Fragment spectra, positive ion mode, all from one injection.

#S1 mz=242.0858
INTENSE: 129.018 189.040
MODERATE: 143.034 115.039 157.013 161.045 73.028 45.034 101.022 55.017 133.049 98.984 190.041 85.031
C7H16NO8+; most likely C7H12O8 as [M+NH4]+. No structure assigned. Retention time: 85 s.
Assigned peaks: 189.040 C7H9O6+ (loss of 2 H2O + NH3); 161.045 C6H9O5+ (loss of CH7NO3); 157.013 C6H5O5+ (loss of CH11NO3); 143.034 C6H7O4+ (loss of CH9NO4); 133.049 C5H9O4+; 129.018 C5H5O4+; 115.039 C5H7O3+; 101.022 C4H5O3+; 73.028 C3H5O2+; 55.017 C3H3O+; 45.034 C2H5O+

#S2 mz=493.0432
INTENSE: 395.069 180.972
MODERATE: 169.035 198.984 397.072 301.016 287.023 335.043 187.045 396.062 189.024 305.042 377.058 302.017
No confident match or formula. Retention time: 90 s.

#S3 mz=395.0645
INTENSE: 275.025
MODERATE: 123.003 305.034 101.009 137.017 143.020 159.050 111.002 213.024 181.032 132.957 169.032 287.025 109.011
Unknown. Retention time: 98 s.

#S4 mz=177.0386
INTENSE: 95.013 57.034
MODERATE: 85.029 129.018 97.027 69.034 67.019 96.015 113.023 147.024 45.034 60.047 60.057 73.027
Formula C6H8O6, ion [M+H]+. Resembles Ascorbic acid (OC1=C(O)C(C(O)CO)OC1=O) but not peak for peak; possibly an isomer. Ambiguous: OCC(O)c1oc(O)c(O)c1O fits too. Belongs to Organoheterocyclic compounds / Dihydrofurans. Retention time: 105 s.
Assigned peaks: 129.018 C5H5O4+ (loss of CH4O2); 113.023 C5H5O3+ (loss of CH2O2 + H2O); 97.027 C5H5O2+ (loss of CH4O4); 95.013 C5H3O2+ (loss of CH6O4); 85.029 C4H5O2+ (loss of C2H4O4); 73.027 C3H5O2+; 69.034 C4H5O+; 67.019 C4H3O+; 57.034 C3H5O+; 45.034 C2H5O+

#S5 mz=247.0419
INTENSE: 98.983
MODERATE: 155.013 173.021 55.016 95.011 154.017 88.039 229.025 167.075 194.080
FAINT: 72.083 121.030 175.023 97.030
C7H12NaO8+; most likely C7H12O8 as [M+Na]+. No structure assigned. Another ion of the same compound would help confirm this. Retention time: 107 s.
Assigned peaks: 175.023 C6H7O6+ (loss of CH5NaO2)

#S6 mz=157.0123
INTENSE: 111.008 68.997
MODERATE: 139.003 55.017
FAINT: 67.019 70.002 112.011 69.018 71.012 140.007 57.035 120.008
Composition C6H5O5+; not identified further. Retention time: 122 s.
Assigned peaks: 111.008 C5H3O3+ (loss of CH2O2); 71.012 C3H3O2+ (loss of C3H2O3); 68.997 C3HO2+ (loss of C3H4O3); 67.019 C4H3O+ (loss of C2H2O4); 55.017 C3H3O+

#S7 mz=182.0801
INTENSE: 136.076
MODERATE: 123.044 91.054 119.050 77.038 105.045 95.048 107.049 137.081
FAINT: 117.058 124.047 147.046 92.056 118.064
[M+H]+ of C9H11NO3. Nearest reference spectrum Tyrosine, c1cc(O)ccc1CC(N)C(=O)O; the fit is partial, so an isomer is as likely. (Carboxylic acids and derivatives). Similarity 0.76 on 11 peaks. Retention time: 133 s.
Assigned peaks: 136.076 C8H10NO+ (loss of CH2O2); 123.044 C7H7O2+ (loss of C2H5NO); 119.050 C8H7O+ (loss of CH5NO2); 118.064 C8H8N+ (loss of CH2O2 + H2O); 107.049 C7H7O+ (loss of C2H5NO2); 95.048 C6H7O+ (loss of C3H5NO2); 91.054 C7H7+ (loss of C2H5NO3); 77.038 C6H5+

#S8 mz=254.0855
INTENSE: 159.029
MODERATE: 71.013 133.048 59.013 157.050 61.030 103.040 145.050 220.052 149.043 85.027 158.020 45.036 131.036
C8H16NO8+; most likely C8H12O8 as [M+NH4]+. No structure assigned. Retention time: 139 s.
Ranked candidates for C8H12O8 [M+NH4]+: COC(=O)C(O)C(O)(CC(=O)O)C(=O)OC 11%; COC(=O)C1OC(O)C(O)OC1C(=O)OC (in silico) 4%; something else 85%
Assigned peaks: 159.029 C6H7O5+ (loss of C2H9NO3); 157.050 C7H9O4+ (loss of CH7NO4); 145.050 C6H9O4+; 71.013 C3H3O2+; 59.013 C2H3O2+

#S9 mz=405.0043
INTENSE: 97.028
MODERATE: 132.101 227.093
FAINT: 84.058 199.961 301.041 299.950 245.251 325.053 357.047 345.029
Not annotated. Retention time: 141 s.

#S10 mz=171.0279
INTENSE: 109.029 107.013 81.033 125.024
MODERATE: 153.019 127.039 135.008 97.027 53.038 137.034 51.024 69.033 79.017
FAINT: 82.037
C7H6O5, [M+H]+: Gallic acid or an isomer (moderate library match). O=C(O)c1cc(O)c(O)c(O)c1. (Benzenoids > Benzene and substituted derivatives). Retention time: 141 s.
Assigned peaks: 153.019 C7H5O4+ (loss of H2O); 127.039 C6H7O3+ (loss of CO2); 125.024 C6H5O3+ (loss of CH2O2); 109.029 C6H5O2+ (loss of CH2O3); 97.027 C5H5O2+ (loss of C2H2O3); 81.033 C5H5O+ (loss of C2H2O4); 69.033 C4H5O+; 53.038 C4H5+

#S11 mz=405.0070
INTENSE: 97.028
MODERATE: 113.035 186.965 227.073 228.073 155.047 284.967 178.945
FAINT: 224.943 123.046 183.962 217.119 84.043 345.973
Best structure, with high confidence: Uridine 5'-diphosphate, O=c1ccn(C2OC(COP(=O)(O)OP(=O)(O)O)C(O)C2O)c(=O)[nH]1 (C9H14N2O12P2, [M+H]+). Likely class: Pyrimidine nucleotides. Retention time: 142 s.
Ranked candidates for C9H14N2O12P2 [M+H]+: Uridine 5'-diphosphate, O=c1ccn(C2OC(COP(=O)(O)OP(=O)(O)O)C(O)C2O)c(=O)[nH]1 91%; something else 9%
Assigned peaks: 345.973 C7H10NO11P2+ (loss of C2H5NO); 284.967 C5H7N2O8P2+; 224.943 C4H2O9P+; 155.047 C4H12O4P+; 97.028 C5H5O2+; 84.043 C4H6NO+

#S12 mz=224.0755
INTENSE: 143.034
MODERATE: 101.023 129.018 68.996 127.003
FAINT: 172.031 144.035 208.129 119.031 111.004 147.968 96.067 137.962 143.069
Composition C7H14NO7+; not identified further. Retention time: 168 s.
Ranked candidates for C7H10O7 [M+NH4]+: 3-Hydroxy-3-(methoxycarbonyl)pentanedioic acid, COC(=O)C(O)(CC(=O)O)CC(=O)O 16%; something else 84%
Assigned peaks: 143.034 C6H7O4+ (loss of CH7NO3); 129.018 C5H5O4+ (loss of C2H9NO3); 127.003 C5H3O4+ (loss of C2H11NO3); 101.023 C4H5O3+

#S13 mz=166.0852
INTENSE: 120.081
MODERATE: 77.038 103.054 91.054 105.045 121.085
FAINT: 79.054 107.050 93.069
Formula C9H11NO2, ion [M+H]+. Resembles Phenylalanine (NC(Cc1ccccc1)C(=O)O) but not peak for peak; possibly an isomer. Compound class: Organic acids and derivatives > Carboxylic acids and derivatives. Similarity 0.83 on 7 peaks. Retention time: 170 s.
Assigned peaks: 120.081 C8H10N+ (loss of CH2O2); 103.054 C8H7+ (loss of CH5NO2); 93.069 C7H9+ (loss of C2H3NO2); 91.054 C7H7+ (loss of C2H5NO2); 79.054 C6H7+ (loss of C3H5NO2); 77.038 C6H5+ (loss of C3H7NO2)

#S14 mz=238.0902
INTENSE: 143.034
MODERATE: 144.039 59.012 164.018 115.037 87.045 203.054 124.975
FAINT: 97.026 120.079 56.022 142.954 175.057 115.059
C8H16NO7+; most likely C8H12O7 as [M+NH4]+. No structure assigned. Retention time: 174 s.
Ranked candidates for C8H12O7 [M+NH4]+: dimethyl (2R)-2-(formyloxymethyl)-2-hydroxybutanedioate, COC(=O)CC(O)(COC=O)C(=O)OC 7%; dimethyl citrate, COC(=O)CC(O)(CC(=O)O)C(=O)OC 6%; something else 87%
Assigned peaks: 203.054 C8H11O6+ (loss of H2O + NH3); 164.018 C4H6NO6+ (loss of C4H10O); 143.034 C6H7O4+ (loss of C2H9NO3); 87.045 C4H7O2+; 59.012 C2H3O2+

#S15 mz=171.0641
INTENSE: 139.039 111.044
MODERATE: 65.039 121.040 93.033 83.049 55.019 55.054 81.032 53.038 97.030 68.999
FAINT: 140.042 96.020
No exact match. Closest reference: 2,6-Dimethoxy-4-methylphenol, COc1cc(C)cc(OC)c1O ([M+H]+ 169.0859), shifted by +1.9793 (+O -CH2). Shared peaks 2, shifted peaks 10. That gives C8H10O4 ([M+H]+). The formula is firmer than the structure. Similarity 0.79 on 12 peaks. Retention time: 201 s.
Assigned peaks: 139.039 C7H7O3+ (loss of CH4O); 111.044 C6H7O2+ (loss of C2H4O2); 93.033 C6H5O+ (loss of C2H6O3); 83.049 C5H7O+ (loss of C3H4O3); 65.039 C5H5+; 55.019 C3H3O+; 53.038 C4H5+

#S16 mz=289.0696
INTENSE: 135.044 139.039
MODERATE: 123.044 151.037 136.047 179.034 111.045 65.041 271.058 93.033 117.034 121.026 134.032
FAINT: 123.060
C15H13O6+; most likely C15H12O6 as [M+H]+. No structure assigned. Retention time: 207 s.
Ranked candidates for C15H12O6 [M+H]+: O=C1Cc2c(O)cc(O)cc2OC1c1ccc(O)c(O)c1 13%; 2-(3,4-dihydroxyphenyl)-4H-chromene-4,5,7-triol, Oc1cc(O)c2c(c1)OC(c1ccc(O)c(O)c1)=CC2O 6%; 4-(5,7-dihydroxy-2H-chromen-3-yl)benzene-1,2,3-triol, Oc1cc(O)c2c(c1)OCC(c1ccc(O)c(O)c1O)=C2 3%; something else 78%
Assigned peaks: 271.058 C15H11O5+ (loss of H2O); 179.034 C9H7O4+; 151.037 C8H7O3+; 139.039 C7H7O3+; 135.044 C8H7O2+; 123.044 C7H7O2+; 117.034 C8H5O+; 111.045 C6H7O2+; 93.033 C6H5O+

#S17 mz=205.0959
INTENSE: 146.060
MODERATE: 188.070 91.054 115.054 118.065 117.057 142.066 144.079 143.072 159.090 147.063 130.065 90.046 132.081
Tryptophan, C11H12N2O2, [M+H]+, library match (level 2). SMILES NC(Cc1c[nH]c2ccccc12)C(=O)O. Compound class: Organoheterocyclic compounds > Indoles and derivatives. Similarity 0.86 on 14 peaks. Retention time: 224 s.
Assigned peaks: 188.070 C11H10NO2+ (loss of NH3); 159.090 C10H11N2+ tryptophan immonium; 146.060 C9H8NO+ (loss of C2H5NO); 142.066 C10H8N+ (loss of CH5NO2); 132.081 C9H10N+ (*Cc1c[nH]c2ccccc12); 130.065 C9H8N+ indolylmethyl (quinolinium); 118.065 C8H8N+ (*c1c[nH]c2ccccc12); 115.054 C9H7+ (loss of C2H6N2O2); 91.054 C7H7+

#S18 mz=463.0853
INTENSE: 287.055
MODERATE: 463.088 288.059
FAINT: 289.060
Composition C21H19O12+; not identified further. Likely class: Flavonoids. Retention time: 269 s.
Ranked candidates: O=C(O)C1OC(Oc2cc3c(O)cc(O)cc3[o+]c2-c2ccc(O)c(O)c2)C(O)C(O)C1O as [M]+ 10%; O=C(O)C1OC(Oc2cc(O)c3cc(O)c(-c4ccc(O)c(O)c4)[o+]c3c2)C(O)C(O)C1O as [M]+ 5%; Luteolin 7-glucuronide, O=C(O)C1OC(Oc2cc(O)c3c(=O)cc(-c4ccc(O)c(O)c4)oc3c2)C(O)C(O)C1O as [M+H]+ 4%; something else 81%
Assigned peaks: 463.088 C21H19O12+ precursor; 287.055 C15H11O6+

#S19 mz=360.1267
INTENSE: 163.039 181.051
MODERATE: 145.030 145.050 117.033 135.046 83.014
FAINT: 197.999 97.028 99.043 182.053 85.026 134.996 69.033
Composition C15H22NO9+; not identified further. Likely class: Organooxygen compounds. Retention time: 285 s.
Assigned peaks: 163.039 C9H7O3+; 145.050 C6H9O4+; 117.033 C8H5O+; 99.043 C5H7O2+; 97.028 C5H5O2+; 83.014 C4H3O2+; 69.033 C4H5O+

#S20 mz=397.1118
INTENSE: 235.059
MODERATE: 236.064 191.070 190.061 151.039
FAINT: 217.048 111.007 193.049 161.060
C18H21O10+; most likely C18H20O10 as [M+H]+. No structure assigned. Retention time: 289 s.
Ranked candidates for C18H20O10 [M+H]+: Cc1cc(OC2OC(CO)C(O)C(O)C2O)cc2oc(CC(=O)O)cc(=O)c12 (in silico) 9%; Cc1cc(O)cc2oc(CC(=O)OC3OC(CO)C(O)C(O)C3O)cc(=O)c12 (in silico) 3%; something else 88%
Assigned peaks: 235.059 C12H11O5+; 217.048 C12H9O4+; 193.049 C10H9O4+; 191.070 C11H11O3+; 151.039 C8H7O3+; 111.007 C5H3O3+

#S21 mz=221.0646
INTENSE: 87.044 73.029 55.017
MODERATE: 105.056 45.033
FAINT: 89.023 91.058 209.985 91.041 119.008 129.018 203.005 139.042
C8H13O7+; most likely C8H12O7 as [M+H]+. No structure assigned. Retention time: 295 s.
Assigned peaks: 129.018 C5H5O4+ (loss of C3H8O3); 105.056 C4H9O3+; 89.023 C3H5O3+; 87.044 C4H7O2+; 73.029 C3H5O2+; 55.017 C3H3O+; 45.033 C2H5O+

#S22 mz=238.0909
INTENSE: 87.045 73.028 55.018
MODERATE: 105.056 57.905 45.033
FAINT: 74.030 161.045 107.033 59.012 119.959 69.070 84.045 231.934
Composition C8H16NO7+; not identified further. Retention time: 296 s.
Assigned peaks: 107.033 C3H7O4+; 87.045 C4H7O2+; 73.028 C3H5O2+; 69.070 C5H9+; 59.012 C2H3O2+; 55.018 C3H3O+; 45.033 C2H5O+

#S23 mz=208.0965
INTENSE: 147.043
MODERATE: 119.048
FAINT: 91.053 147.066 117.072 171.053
Composition C11H14NO3+; not identified further. Likely class: Cinnamic acids and derivatives. Retention time: 299 s.
Assigned peaks: 147.043 C9H7O2+ (loss of C2H7NO); 119.048 C8H7O+ (loss of C3H7NO2)

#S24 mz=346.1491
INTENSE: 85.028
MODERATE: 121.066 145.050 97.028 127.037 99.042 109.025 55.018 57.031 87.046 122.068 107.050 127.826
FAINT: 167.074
C15H24NO8+; most likely C15H20O8 as [M+NH4]+. No structure assigned. Retention time: 331 s.
Ranked candidates for C15H20O8 [M+NH4]+: 3-phenyllactyl-glucose, O=C(OC1OC(CO)C(O)C(O)C1O)C(O)Cc1ccccc1 14%; O=C(O)C(Cc1ccccc1)OC1OC(CO)C(O)C(O)C1O (in silico) 6%; O=C(O)C(COC1OC(CO)C(O)C(O)C1O)c1ccccc1 3%; something else 77%
Assigned peaks: 145.050 C6H9O4+; 121.066 C8H9O+; 107.050 C7H7O+; 97.028 C5H5O2+; 85.028 C4H5O2+; 55.018 C3H3O+

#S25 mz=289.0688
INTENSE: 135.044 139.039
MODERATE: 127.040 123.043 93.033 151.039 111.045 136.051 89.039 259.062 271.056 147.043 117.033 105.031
C15H13O6+; most likely C15H12O6 as [M+H]+. No structure assigned. Retention time: 363 s.
Ranked candidates for C15H12O6 [M+H]+: O=C1Cc2c(O)cc(O)cc2OC1c1ccc(O)c(O)c1 13%; 2-(3,4-dihydroxyphenyl)-4H-chromene-4,5,7-triol, Oc1cc(O)c2c(c1)OC(c1ccc(O)c(O)c1)=CC2O 6%; 4-(5,7-dihydroxy-2H-chromen-3-yl)benzene-1,2,3-triol, Oc1cc(O)c2c(c1)OCC(c1ccc(O)c(O)c1O)=C2 3%; something else 78%
Assigned peaks: 259.062 C14H11O5+ (loss of CH2O); 151.039 C8H7O3+; 147.043 C9H7O2+; 139.039 C7H7O3+; 135.044 C8H7O2+; 127.040 C6H7O3+; 123.043 C7H7O2+; 117.033 C8H5O+; 111.045 C6H7O2+; 93.033 C6H5O+; 89.039 C7H5+

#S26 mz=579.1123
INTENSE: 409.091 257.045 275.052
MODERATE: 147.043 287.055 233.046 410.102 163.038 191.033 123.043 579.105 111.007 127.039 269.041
No annotation. Retention time: 364 s.

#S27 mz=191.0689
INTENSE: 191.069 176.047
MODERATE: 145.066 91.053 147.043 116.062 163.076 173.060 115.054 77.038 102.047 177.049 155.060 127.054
Composition C11H11O3+; not identified further. Retention time: 374 s.
Assigned peaks: 191.069 C11H11O3+ precursor; 173.060 C11H9O2+ (loss of H2O); 147.043 C9H7O2+ (loss of C2H4O); 145.066 C10H9O+ (loss of CH2O2); 127.054 C10H7+ (loss of CH2O2 + H2O); 115.054 C9H7+ (loss of C2H4O3); 91.053 C7H7+; 77.038 C6H5+

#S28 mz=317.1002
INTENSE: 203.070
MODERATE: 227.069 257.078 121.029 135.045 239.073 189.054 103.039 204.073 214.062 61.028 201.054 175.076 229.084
C17H17O6+; most likely C17H16O6 as [M+H]+. No structure assigned. Retention time: 380 s.
Assigned peaks: 257.078 C15H13O4+ (loss of C2H4O2); 229.084 C14H13O3+ (loss of C3H4O3); 227.069 C14H11O3+ (loss of C3H6O3); 203.070 C12H11O3+; 201.054 C12H9O3+; 189.054 C11H9O3+; 175.076 C11H11O2+; 135.045 C8H7O2+; 121.029 C7H5O2+; 103.039 C4H7O3+; 61.028 C2H5O2+

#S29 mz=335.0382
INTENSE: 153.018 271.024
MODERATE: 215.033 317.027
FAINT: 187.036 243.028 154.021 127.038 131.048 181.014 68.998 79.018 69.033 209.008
C15H11O9+; most likely C15H10O9 as [M+H]+. No structure assigned. Retention time: 386 s.
Assigned peaks: 317.027 C15H9O8+ (loss of H2O); 243.028 C13H7O5+ (loss of C2H4O4); 215.033 C12H7O4+; 209.008 C9H5O6+; 181.014 C8H5O5+; 153.018 C7H5O4+; 131.048 C9H7O+; 79.018 C5H3O+; 69.033 C4H5O+; 68.998 C3HO2+

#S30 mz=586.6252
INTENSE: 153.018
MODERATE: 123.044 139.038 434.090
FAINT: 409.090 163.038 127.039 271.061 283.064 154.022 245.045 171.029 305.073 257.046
No confident match or formula. Retention time: 393 s.

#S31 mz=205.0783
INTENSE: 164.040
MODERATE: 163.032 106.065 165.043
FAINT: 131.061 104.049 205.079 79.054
C11H13N2S+; most likely C11H12N2S as [M+H]+. No structure assigned. Retention time: 393 s.
Ranked candidates for C11H12N2S [M+H]+: 6-methyl-2-prop-2-enylsulfanyl-1H-benzimidazole, C=CCSc1nc2ccc(C)cc2[nH]1 38%; 4-methyl-2-prop-2-enylsulfanyl-1H-benzimidazole, C=CCSc1nc2c(C)cccc2[nH]1 4%; something else 58%
Assigned peaks: 205.079 C11H13N2S+ precursor; 163.032 C8H7N2S+ (loss of C3H6); 131.061 C8H7N2+ (loss of C3H6S); 106.065 C7H8N+ (loss of C4H5NS); 104.049 C7H6N+

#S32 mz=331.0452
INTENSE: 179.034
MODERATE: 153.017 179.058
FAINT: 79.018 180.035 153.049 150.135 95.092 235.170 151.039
C16H11O8+; most likely C16H10O8 as [M+H]+. No structure assigned. Retention time: 403 s.
Assigned peaks: 179.034 C9H7O4+; 153.017 C7H5O4+; 151.039 C8H7O3+; 79.018 C5H3O+

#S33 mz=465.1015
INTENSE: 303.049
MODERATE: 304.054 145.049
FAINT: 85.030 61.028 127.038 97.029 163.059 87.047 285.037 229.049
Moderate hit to Hyperoside, O=c1c(OC2OC(CO)C(O)C(O)C2O)c(-c2ccc(O)c(O)c2)oc2cc(O)cc(O)c12; C21H20O12 as [M+H]+. The formula is firmer than the structure. Could also be Isoquercitroside (O=c1c(OC2OC(C(O)CO)C(O)C2O)c(-c2ccc(O)c(O)c2)oc2cc(O)cc(O)c12). Belongs to Flavonoids. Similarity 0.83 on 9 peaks. Retention time: 425 s.
Assigned peaks: 303.049 C15H11O7+; 285.037 C15H9O6+; 229.049 C13H9O4+; 145.049 C6H9O4+; 127.038 C6H7O3+; 97.029 C5H5O2+; 61.028 C2H5O2+

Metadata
Species: Nepenthes x ventrata
MS platform: Bruker Daltonics maXis series
Study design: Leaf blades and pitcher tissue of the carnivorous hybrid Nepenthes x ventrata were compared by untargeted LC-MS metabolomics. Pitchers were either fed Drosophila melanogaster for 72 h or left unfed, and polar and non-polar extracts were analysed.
Extract: polar (methanol buffer)
Method: concentrated injection, positive mode
Treatment: fed Drosophila melanogaster
Material: pitcher tissue
Time: 72 h
Study: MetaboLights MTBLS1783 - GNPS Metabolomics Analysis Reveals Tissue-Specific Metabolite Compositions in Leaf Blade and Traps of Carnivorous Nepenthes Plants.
